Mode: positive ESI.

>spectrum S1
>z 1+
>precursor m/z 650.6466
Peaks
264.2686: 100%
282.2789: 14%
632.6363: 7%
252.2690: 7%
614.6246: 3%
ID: Fragment formulas: 632.6363 C42H82NO2+, 282.2789 C18H36NO+, 264.2686 C18H34N+. Lipid: Cer 18:1;O2/24:0 (C42H83NO3, [M+H]+).

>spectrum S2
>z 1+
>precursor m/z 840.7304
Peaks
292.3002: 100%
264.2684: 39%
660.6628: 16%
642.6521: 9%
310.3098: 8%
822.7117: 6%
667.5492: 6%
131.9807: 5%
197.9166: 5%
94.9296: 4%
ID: Fragment formulas: 292.3002 C20H38N+, 264.2684 C18H34N+. Level 3: HexCer 44:1;O2 | C50H97NO8 | [M+H]+.

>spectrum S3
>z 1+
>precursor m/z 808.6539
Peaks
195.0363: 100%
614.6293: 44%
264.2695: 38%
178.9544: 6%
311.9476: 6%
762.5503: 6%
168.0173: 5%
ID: No confident match or formula.

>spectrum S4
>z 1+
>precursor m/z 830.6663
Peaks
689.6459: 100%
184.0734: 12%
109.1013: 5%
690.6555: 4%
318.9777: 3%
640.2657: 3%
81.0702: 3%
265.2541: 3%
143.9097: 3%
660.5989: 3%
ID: Assigned ions: 689.6459 C45H85O4+, 184.0734 C5H15NO4P+. Ion formula C47H93NO8P+; adduct and structure open. Likely class: Glycerophospholipids.

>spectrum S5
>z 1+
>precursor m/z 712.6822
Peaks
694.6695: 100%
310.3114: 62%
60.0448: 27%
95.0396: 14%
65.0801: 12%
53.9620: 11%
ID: Likely formula C44H89NO5 ([M+H]+, ion C44H90NO5+).

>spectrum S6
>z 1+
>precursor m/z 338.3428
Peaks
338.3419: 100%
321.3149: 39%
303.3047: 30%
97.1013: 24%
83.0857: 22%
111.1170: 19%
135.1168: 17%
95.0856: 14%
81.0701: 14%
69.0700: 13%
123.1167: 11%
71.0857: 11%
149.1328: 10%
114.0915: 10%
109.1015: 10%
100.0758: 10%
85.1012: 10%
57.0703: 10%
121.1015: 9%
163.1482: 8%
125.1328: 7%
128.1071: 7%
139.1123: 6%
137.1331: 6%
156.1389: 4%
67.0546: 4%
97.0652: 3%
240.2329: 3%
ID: Fragments: 321.3149 C22H41O+, 303.3047 C22H39+. Ion formula C22H44NO+; adduct and structure open. May be an in-source fragment.

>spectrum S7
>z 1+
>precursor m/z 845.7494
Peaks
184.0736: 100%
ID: Fragments are those of a sphingomyelin. Mass fits SM 44:0;O2, C49H101N2O6P, as [M+H]+.

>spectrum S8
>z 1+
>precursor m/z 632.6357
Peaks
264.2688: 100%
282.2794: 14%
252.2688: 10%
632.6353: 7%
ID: Peaks explained: 282.2794 C18H36NO+, 264.2688 C18H34N+, 252.2688 C17H34N+. Fragments are those of a ceramide. Mass fits Cer 18:1;O2/24:0, C42H83NO3, as [M+H-H2O]+.

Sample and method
Sample origin: Homo sapiens
MS platform: Thermo Q Exactive Orbitrap
Study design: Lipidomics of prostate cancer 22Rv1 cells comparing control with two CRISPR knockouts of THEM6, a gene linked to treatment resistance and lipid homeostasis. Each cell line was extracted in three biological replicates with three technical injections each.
This injection: extract: butanol-methanol 1:1; genotype: wild type control; material: prostate cancer cells; strain: 22Rv1; chromatography: Reversed phase; Acquity CSH C18 (100 x 2.1mm, 1.7um)
Data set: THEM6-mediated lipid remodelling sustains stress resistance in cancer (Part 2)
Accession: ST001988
